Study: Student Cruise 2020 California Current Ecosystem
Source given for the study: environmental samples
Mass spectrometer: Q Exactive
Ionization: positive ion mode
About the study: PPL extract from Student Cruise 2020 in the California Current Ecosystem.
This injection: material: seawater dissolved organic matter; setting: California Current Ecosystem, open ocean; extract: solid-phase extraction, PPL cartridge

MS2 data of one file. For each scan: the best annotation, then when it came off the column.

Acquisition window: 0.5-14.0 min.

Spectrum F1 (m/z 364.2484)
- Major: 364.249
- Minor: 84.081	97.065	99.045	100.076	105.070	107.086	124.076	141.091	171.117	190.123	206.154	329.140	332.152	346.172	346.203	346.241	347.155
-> Composition C21H34NO4+; not identified further. RT 4.45 min.
Fragment ions: 364.249 precursor; 206.154 C13H20NO+; 190.123 C12H16NO+; 171.117 C13H15+; 141.091 C8H13O2+; 124.076 C7H10NO+; 107.086 C8H11+; 105.070 C8H9+; 100.076 C5H10NO+; 99.045 C5H7O2+; 97.065 C6H9O+; 84.081 C5H10N+

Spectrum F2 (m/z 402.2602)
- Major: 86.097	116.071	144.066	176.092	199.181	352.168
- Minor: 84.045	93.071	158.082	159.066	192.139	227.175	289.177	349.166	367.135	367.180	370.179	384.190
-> Likely formula C19H35N3O6 ([M+H]+, ion C19H36N3O6+). Class: Polypeptides. RT 4.91 min.
Fragment ions: 289.177 C13H25N2O5+; 199.181 C11H23N2O+; 192.139 C12H18NO+; 176.092 C7H14NO4+; 159.066 C7H11O4+; 158.082 C7H12NO3+; 144.066 C6H10NO3+; 116.071 C5H10NO2+; 93.071 C7H9+; 86.097 C5H12N+; 84.045 C4H6NO+

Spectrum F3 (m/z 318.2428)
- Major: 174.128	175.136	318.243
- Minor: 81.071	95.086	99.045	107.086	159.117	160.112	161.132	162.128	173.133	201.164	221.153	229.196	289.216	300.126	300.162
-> Composition C20H32NO2+; not identified further. RT 5.37 min.
Fragment ions: 318.243 precursor; 289.216 C19H29O2+; 229.196 C17H25+; 201.164 C15H21+; 175.136 C12H17N+•; 174.128 C12H16N+; 173.133 C13H17+; 162.128 C11H16N+; 161.132 C12H17+; 160.112 C11H14N+; 159.117 C12H15+; 107.086 C8H11+; 99.045 C5H7O2+; 95.086 C7H11+; 81.071 C6H9+

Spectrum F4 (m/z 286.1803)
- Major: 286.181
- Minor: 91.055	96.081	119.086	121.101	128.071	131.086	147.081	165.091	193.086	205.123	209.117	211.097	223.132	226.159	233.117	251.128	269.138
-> Composition C18H24NO2+; not identified further. RT 5.05 min.
Fragment ions: 286.181 precursor; 226.159 C16H20N+; 205.123 C13H17O2+; 165.091 C10H13O2+; 147.081 C10H11O+; 131.086 C10H11+; 128.071 C6H10NO2+; 121.101 C9H13+; 119.086 C9H11+; 96.081 C6H10N+; 91.055 C7H7+

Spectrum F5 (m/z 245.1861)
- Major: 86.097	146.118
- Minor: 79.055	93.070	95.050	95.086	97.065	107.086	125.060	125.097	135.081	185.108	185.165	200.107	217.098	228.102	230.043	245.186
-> Likely formula C12H24N2O3 ([M+H]+, ion C12H25N2O3+). Class: Carboxylic acids and derivatives. RT 4.25 min.
Fragment ions: 245.186 precursor; 185.165 C10H21N2O+; 146.118 C7H16NO2+; 125.097 C8H13O+; 125.060 C7H9O2+; 93.070 C7H9+; 86.097 C5H12N+
Candidates for C12H24N2O3 [M+H]+, with the chance of each: COC(=O)C(CC(C)C)NC(=O)C(N)C(C)C: 0.12; something else: 0.88

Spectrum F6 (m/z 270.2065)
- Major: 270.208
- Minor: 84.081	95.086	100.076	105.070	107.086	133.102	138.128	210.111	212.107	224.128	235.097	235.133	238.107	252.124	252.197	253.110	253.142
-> Composition C15H28NO3+; not identified further. RT 4.94 min.
Fragment ions: 270.208 precursor; 252.197 C15H26NO2+; 138.128 C9H16N+; 107.086 C8H11+; 105.070 C8H9+; 100.076 C5H10NO+; 95.086 C7H11+; 84.081 C5H10N+

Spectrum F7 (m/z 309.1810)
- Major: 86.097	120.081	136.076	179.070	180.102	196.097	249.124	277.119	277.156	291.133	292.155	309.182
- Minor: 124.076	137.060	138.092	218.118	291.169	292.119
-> Likely formula C16H24N2O4 ([M+H]+, ion C16H25N2O4+). Class: Carboxylic acids and derivatives. RT 4.26 min.
Fragment ions: 309.182 precursor; 292.155 C16H22NO4+; 277.156 C15H21N2O3+; 249.124 C13H17N2O3+; 218.118 C13H16NO2+; 196.097 C10H14NO3+; 180.102 C10H14NO2+; 179.070 C10H11O3+; 138.092 C8H12NO+; 137.060 C8H9O2+; 136.076 C8H10NO+; 124.076 C7H10NO+; 120.081 C8H10N+; 86.097 C5H12N+
Candidates for C16H24N2O4 [M+H]+, with the chance of each: COC(=O)C(Cc1ccc(O)cc1)NC(=O)C(N)CC(C)C: 0.18; something else: 0.82

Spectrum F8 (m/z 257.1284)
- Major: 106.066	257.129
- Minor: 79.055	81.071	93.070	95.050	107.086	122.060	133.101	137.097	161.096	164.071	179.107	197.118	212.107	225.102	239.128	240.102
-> Composition C15H17N2O2+; not identified further. RT 4.89 min.
Fragment ions: 257.129 precursor; 240.102 C15H14NO2+; 212.107 C14H14NO+; 106.066 C7H8N+

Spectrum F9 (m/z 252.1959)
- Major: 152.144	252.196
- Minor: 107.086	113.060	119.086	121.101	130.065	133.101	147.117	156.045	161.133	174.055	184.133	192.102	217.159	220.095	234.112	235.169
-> Composition C15H26NO2+; not identified further. RT 4.64 min.
Fragment ions: 252.196 precursor; 235.169 C15H23O2+; 217.159 C15H21O+; 184.133 C10H18NO2+; 161.133 C12H17+; 152.144 C10H18N+; 147.117 C11H15+; 130.065 C9H8N+; 121.101 C9H13+; 119.086 C9H11+; 113.060 C6H9O2+; 107.086 C8H11+

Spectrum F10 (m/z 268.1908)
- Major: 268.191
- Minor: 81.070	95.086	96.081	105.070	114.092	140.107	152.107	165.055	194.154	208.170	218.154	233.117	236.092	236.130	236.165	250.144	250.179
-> Composition C15H26NO3+; not identified further. RT 4.74 min.
Fragment ions: 268.191 precursor; 236.165 C14H22NO2+; 218.154 C14H20NO+; 208.170 C13H22NO+; 194.154 C12H20NO+; 152.107 C9H14NO+; 140.107 C8H14NO+; 114.092 C6H12NO+; 105.070 C8H9+; 96.081 C6H10N+; 95.086 C7H11+; 81.070 C6H9+

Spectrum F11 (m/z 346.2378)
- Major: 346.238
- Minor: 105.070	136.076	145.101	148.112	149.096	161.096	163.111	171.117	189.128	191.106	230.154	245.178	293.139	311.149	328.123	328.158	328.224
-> Composition C21H32NO3+; not identified further. RT 4.89 min.
Fragment ions: 346.238 precursor; 245.178 C16H23NO+•; 230.154 C15H20NO+; 191.106 C12H15O2+; 189.128 C13H17O+; 171.117 C13H15+; 163.111 C11H15O+; 161.096 C11H13O+; 149.096 C10H13O+; 148.112 C10H14N+; 136.076 C8H10NO+; 105.070 C8H9+

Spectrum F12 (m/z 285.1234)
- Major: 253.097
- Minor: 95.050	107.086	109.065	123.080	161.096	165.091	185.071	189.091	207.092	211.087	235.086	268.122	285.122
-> Likely formula C16H16N2O3 ([M+H]+, ion C16H17N2O3+). RT 4.51 min.
Fragment ions: 285.122 precursor; 253.097 C15H13N2O2+

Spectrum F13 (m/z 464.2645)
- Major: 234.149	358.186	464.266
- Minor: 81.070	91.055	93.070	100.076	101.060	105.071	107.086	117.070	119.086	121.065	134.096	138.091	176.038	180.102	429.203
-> Composition C25H38NO7+; not identified further. RT 5.33 min.
Fragment ions: 464.266 precursor; 358.186 C17H28NO7+; 234.149 C14H20NO2+; 180.102 C10H14NO2+; 138.091 C8H12NO+; 134.096 C9H12N+; 121.065 C8H9O+; 119.086 C9H11+; 117.070 C9H9+; 107.086 C8H11+; 105.071 C8H9+; 101.060 C5H9O2+; 100.076 C5H10NO+; 93.070 C7H9+; 91.055 C7H7+; 81.070 C6H9+

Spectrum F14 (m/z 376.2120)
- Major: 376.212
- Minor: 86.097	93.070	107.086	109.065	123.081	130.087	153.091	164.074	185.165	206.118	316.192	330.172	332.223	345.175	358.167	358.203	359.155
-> Composition C21H30NO5+; not identified further. RT 5.01 min.
Fragment ions: 376.212 precursor; 358.203 C21H28NO4+; 332.223 C20H30NO3+; 330.172 C19H24NO4+; 316.192 C19H26NO3+; 206.118 C12H16NO2+; 153.091 C9H13O2+; 130.087 C6H12NO2+; 123.081 C8H11O+; 109.065 C7H9O+; 107.086 C8H11+; 93.070 C7H9+; 86.097 C5H12N+
Candidates for C21H29NO5 [M+H]+, with the chance of each: CC(=O)OC1CCC2C3CCC4=C([N+](=O)[O-])C(=O)CCC4(C)C3CCC12C: 0.04; CC12CCC(=O)C=C1CCC1C2CCC2(C)C(O)CC(=NOCC(=O)O)C12: 0.04; CC(=O)C1CCC2C3CCC4=CC(=O)CCC4(C)C3CCC12CO[N+](=O)[O-]: 0.03; something else: 0.89

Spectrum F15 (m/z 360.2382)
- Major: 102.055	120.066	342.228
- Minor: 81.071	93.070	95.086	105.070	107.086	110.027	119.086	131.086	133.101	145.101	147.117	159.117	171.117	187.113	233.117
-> Likely formula C18H33NO6 ([M+H]+, ion C18H34NO6+). RT 5.01 min.
Fragment ions: 342.228 C18H32NO5+; 187.113 C13H15O+; 171.117 C13H15+; 159.117 C12H15+; 147.117 C11H15+; 131.086 C10H11+; 120.066 C4H10NO3+; 119.086 C9H11+; 107.086 C8H11+; 105.070 C8H9+; 102.055 C4H8NO2+; 95.086 C7H11+; 93.070 C7H9+; 81.071 C6H9+

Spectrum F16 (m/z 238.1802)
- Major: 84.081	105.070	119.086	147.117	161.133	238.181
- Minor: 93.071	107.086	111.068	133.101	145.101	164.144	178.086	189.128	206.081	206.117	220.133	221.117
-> Composition C14H24NO2+; not identified further. RT 5.15 min.
Fragment ions: 238.181 precursor; 189.128 C13H17O+; 164.144 C11H18N+; 161.133 C12H17+; 147.117 C11H15+; 119.086 C9H11+; 107.086 C8H11+; 105.070 C8H9+; 93.071 C7H9+; 84.081 C5H10N+

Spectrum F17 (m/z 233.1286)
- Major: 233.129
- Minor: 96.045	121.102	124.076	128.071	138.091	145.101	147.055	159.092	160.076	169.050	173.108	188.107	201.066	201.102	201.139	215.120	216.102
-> Composition C13H17N2O2+; not identified further. RT 4.52 min.
Fragment ions: 233.129 precursor; 216.102 C13H14NO2+; 215.120 C13H15N2O+; 201.102 C12H13N2O+; 188.107 C12H14NO+; 173.108 C11H13N2+; 160.076 C10H10NO+; 159.092 C10H11N2+; 147.055 C8H7N2O+; 138.091 C8H12NO+; 128.071 C6H10NO2+; 124.076 C7H10NO+; 121.102 C9H13+; 96.045 C5H6NO+

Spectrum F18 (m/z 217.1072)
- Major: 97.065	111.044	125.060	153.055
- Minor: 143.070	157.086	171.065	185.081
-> Likely formula C10H16O5 ([M+H]+, ion C10H17O5+). RT 5.34 min.
Fragment ions: 185.081 C9H13O4+; 157.086 C8H13O3+; 153.055 C8H9O3+; 143.070 C7H11O3+; 125.060 C7H9O2+; 111.044 C6H7O2+; 97.065 C6H9O+
Candidates for C10H16O5 [M+H]+, with the chance of each: dimethyl 4-oxooctanedioate, COC(=O)CCCC(=O)CCC(=O)OC: 0.06; dimethyl 3-acetylhexanedioate, COC(=O)CCC(CC(=O)OC)C(C)=O: 0.04; something else: 0.90

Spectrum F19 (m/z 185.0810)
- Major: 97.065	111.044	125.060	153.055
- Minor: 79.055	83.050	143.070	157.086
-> Composition C9H13O4+; not identified further. RT 5.33 min.
Fragment ions: 157.086 C8H13O3+; 153.055 C8H9O3+; 143.070 C7H11O3+; 125.060 C7H9O2+; 111.044 C6H7O2+; 97.065 C6H9O+

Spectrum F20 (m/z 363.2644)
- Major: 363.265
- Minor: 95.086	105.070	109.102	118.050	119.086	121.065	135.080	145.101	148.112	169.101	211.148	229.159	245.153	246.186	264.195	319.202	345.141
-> Tentative composition C21H35N2O3+. RT 4.09 min.
Fragment ions: 363.265 precursor; 319.202 C18H27N2O3+; 246.186 C16H24NO+; 229.159 C16H21O+; 169.101 C13H13+; 148.112 C10H14N+; 135.080 C9H11O+; 121.065 C8H9O+; 119.086 C9H11+; 118.050 C4H8NO3+; 109.102 C8H13+; 105.070 C8H9+; 95.086 C7H11+

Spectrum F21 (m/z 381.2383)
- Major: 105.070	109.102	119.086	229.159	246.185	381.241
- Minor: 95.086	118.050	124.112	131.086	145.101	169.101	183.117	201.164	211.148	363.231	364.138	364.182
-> Formula C20H32N2O5 ([M+H]+), rings plus double bonds: 6. No structure assigned. RT 5.35 min.
Fragment ions: 381.241 precursor; 246.185 C16H24NO+; 229.159 C16H21O+; 201.164 C15H21+; 183.117 C14H15+; 169.101 C13H13+; 131.086 C10H11+; 124.112 C8H14N+; 119.086 C9H11+; 118.050 C4H8NO3+; 109.102 C8H13+; 105.070 C8H9+; 95.086 C7H11+

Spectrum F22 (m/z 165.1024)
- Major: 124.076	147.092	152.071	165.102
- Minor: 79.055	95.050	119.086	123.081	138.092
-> Composition C9H13N2O+; not identified further. Class: Pyridines and derivatives. RT 4.16 min.
Fragment ions: 165.102 precursor; 147.092 C9H11N2+; 124.076 C7H10NO+

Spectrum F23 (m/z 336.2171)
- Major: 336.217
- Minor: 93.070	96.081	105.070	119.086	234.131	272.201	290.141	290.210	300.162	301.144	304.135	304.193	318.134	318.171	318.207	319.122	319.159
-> Composition C19H30NO4+; not identified further. RT 4.47 min.
Fragment ions: 336.217 precursor; 318.207 C19H28NO3+; 119.086 C9H11+; 105.070 C8H9+; 96.081 C6H10N+; 93.070 C7H9+

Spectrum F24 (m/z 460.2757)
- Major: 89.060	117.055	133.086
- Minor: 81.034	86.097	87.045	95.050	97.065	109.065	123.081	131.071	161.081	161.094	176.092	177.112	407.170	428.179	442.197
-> Likely formula C19H38O11 ([M+NH4]+, ion C19H42NO11+). RT 4.60 min.
Fragment ions: 177.112 C8H17O4+; 176.092 C7H14NO4+; 161.081 C7H13O4+; 131.071 C6H11O3+; 123.081 C8H11O+; 117.055 C5H9O3+; 109.065 C7H9O+; 97.065 C6H9O+; 95.050 C6H7O+; 89.060 C4H9O2+; 87.045 C4H7O2+; 81.034 C5H5O+
Candidates for C19H38O11 [M+NH4]+, with the chance of each: COC(=O)COCCOCCOCCOCCOCCOCCOCCOCCO: 0.07; O=C(O)CCOCCOCCOCCOCCOCCOCCOCCOCCO: 0.05; something else: 0.88

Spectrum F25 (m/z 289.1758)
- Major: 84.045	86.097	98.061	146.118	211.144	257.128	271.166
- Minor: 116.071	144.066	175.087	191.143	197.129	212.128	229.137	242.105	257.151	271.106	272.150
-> Likely formula C13H24N2O5 ([M+H]+, ion C13H25N2O5+). Class: Carboxylic acids and derivatives. RT 4.28 min.
Fragment ions: 272.150 C13H22NO5+; 271.166 C13H23N2O4+; 257.151 C12H21N2O4+; 212.128 C11H18NO3+; 211.144 C11H19N2O2+; 197.129 C10H17N2O2+; 175.087 C10H11N2O+; 146.118 C7H16NO2+; 144.066 C6H10NO3+; 116.071 C5H10NO2+; 98.061 C5H8NO+; 86.097 C5H12N+; 84.045 C4H6NO+

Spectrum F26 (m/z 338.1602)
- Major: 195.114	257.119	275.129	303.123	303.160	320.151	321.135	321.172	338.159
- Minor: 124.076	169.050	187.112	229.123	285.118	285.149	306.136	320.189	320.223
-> Composition C17H24NO6+; not identified further. RT 4.71 min.
Fragment ions: 338.159 precursor; 321.135 C17H21O6+; 320.151 C17H22NO5+; 306.136 C16H20NO5+; 303.123 C17H19O5+; 275.129 C16H19O4+; 257.119 C16H17O3+; 229.123 C15H17O2+; 187.112 C13H15O+; 169.050 C8H9O4+

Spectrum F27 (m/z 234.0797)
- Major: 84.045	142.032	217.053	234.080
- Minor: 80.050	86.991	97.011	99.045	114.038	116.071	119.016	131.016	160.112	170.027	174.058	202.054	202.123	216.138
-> Likely formula C9H15NO4S ([M+H]+, ion C9H16NO4S+). Class: Carboxylic acids and derivatives. RT 4.10 min.
Fragment ions: 234.080 precursor; 217.053 C9H13O4S+; 202.054 C8H12NO3S+; 174.058 C7H12NO2S+; 170.027 C7H8NO2S+; 142.032 C6H8NOS+; 131.016 C5H7O2S+; 119.016 C4H7O2S+; 116.071 C5H10NO2+; 114.038 C5H8NS+; 99.045 C5H7O2+; 97.011 C5H5S+; 86.991 C3H3OS+; 84.045 C4H6NO+; 80.050 C5H6N+

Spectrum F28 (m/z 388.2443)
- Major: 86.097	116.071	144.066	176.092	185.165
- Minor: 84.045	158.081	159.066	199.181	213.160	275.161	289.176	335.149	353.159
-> Likely formula C18H33N3O6 ([M+H]+, ion C18H34N3O6+). Class: Polypeptides. RT 4.46 min.
Fragment ions: 289.176 C13H25N2O5+; 275.161 C12H23N2O5+; 213.160 C11H21N2O2+; 185.165 C10H21N2O+; 176.092 C7H14NO4+; 159.066 C7H11O4+; 158.081 C7H12NO3+; 144.066 C6H10NO3+; 116.071 C5H10NO2+; 86.097 C5H12N+; 84.045 C4H6NO+
